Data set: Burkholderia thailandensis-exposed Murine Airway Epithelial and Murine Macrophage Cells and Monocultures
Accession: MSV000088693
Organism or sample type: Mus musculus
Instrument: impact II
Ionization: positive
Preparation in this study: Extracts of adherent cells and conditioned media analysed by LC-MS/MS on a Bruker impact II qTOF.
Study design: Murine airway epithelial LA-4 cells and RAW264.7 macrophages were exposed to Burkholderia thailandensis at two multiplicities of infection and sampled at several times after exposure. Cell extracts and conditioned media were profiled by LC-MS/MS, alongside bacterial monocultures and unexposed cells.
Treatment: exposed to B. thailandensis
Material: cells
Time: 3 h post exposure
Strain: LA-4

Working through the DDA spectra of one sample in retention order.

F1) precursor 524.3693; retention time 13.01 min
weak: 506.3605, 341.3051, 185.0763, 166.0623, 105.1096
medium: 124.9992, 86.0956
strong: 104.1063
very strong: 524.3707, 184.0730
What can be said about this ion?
Level 3: LPC 18:0 | C26H54NO7P | [M+H]+.
Annotated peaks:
- 86.0956: C5H12N+
- 104.1063: C5H14NO+
- 124.9992: C2H6O4P+
- 166.0623: C5H13NO3P+
- 524.3707: C26H55NO7P+ (precursor)

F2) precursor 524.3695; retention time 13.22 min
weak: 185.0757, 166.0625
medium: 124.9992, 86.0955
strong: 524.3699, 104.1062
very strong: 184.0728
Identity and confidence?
Fragments are those of a lysophosphatidylcholine. Mass fits LPC 18:0, C26H54NO7P, as [M+H]+.
Annotated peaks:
- 86.0955: C5H12N+
- 104.1062: C5H14NO+
- 124.9992: C2H6O4P+
- 524.3699: C26H55NO7P+ (precursor)

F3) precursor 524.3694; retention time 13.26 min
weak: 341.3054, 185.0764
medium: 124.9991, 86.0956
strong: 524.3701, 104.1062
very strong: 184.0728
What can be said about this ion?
LPC 18:0, C26H54NO7P, [M+H]+; lysophosphatidylcholine by its class-specific fragments.
Annotated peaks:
- 86.0956: C5H12N+
- 104.1062: C5H14NO+
- 124.9991: C2H6O4P+
- 524.3701: C26H55NO7P+ (precursor)

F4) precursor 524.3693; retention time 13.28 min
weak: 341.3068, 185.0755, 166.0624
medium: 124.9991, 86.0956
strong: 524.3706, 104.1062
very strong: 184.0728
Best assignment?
[M+H]+ of LPC 18:0, C26H54NO7P (rule-based lipid annotation).
Annotated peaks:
- 86.0956: C5H12N+
- 104.1062: C5H14NO+
- 124.9991: C2H6O4P+
- 524.3706: C26H55NO7P+ (precursor)

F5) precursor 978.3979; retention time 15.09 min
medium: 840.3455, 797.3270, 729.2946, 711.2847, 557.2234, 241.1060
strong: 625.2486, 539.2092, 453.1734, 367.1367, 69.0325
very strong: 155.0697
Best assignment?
No annotation.

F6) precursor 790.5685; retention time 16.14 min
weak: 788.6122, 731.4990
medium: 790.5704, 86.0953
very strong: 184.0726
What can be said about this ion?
No confident match or formula.

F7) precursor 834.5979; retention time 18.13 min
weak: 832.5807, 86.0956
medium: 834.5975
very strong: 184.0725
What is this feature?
Ion C48H85NO8P+, likely [M+H]+ of C48H84NO8P; structure open. Likely class: Glycerophospholipids. (p = 0.95).
Annotated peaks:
- 86.0956: C5H12N+
- 834.5975: C48H85NO8P+ (precursor)

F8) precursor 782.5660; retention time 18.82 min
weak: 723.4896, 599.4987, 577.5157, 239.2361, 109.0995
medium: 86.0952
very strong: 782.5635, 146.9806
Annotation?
Lipid PC 34:1 (C42H82NO8P, [M+Na]+); chains and positions are not fixed. (p = 0.91).
Annotated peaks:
- 86.0952: C5H12N+
- 146.9806: C2H5NaO4P+
- 577.5157: C37H69O4+
- 782.5635: C42H82NNaO8P+ (precursor)

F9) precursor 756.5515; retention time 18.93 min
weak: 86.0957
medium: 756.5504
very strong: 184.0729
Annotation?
Ion C42H79NO8P+, likely [M+H]+ of C42H78NO8P; structure open. Likely class: Glycerophospholipids. (p = 0.94).
Annotated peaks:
- 86.0957: C5H12N+
- 756.5504: C42H79NO8P+ (precursor)

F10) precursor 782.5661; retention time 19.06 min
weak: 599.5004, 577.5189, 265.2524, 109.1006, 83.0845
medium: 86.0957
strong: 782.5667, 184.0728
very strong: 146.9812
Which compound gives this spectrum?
Lipid PC 34:1 (C42H82NO8P, [M+Na]+); chains and positions are not fixed. (p = 0.90).
Annotated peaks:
- 86.0957: C5H12N+
- 146.9812: C2H5NaO4P+
- 599.5004: C39H67O4+
- 782.5667: C42H82NNaO8P+ (precursor)

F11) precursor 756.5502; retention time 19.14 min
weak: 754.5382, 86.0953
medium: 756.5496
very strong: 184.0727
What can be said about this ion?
Ion C42H79NO8P+, likely [M+H]+ of C42H78NO8P; structure open. Likely class: Glycerophospholipids. (p = 0.90).
Annotated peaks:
- 86.0953: C5H12N+
- 756.5496: C42H79NO8P+ (precursor)

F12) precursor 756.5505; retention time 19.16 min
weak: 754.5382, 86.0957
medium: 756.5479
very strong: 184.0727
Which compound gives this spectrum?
Ion C42H79NO8P+, likely [M+H]+ of C42H78NO8P; structure open. Likely class: Glycerophospholipids. (p = 0.92).
Annotated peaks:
- 86.0957: C5H12N+
- 756.5479: C42H79NO8P+ (precursor)

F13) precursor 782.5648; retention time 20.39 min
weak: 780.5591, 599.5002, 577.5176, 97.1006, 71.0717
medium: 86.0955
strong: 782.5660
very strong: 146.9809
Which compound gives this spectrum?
Lipid PC 34:1 (C42H82NO8P, [M+Na]+); chains and positions are not fixed. (p = 0.90).
Annotated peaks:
- 86.0955: C5H12N+
- 146.9809: C2H5NaO4P+
- 599.5002: C39H67O4+
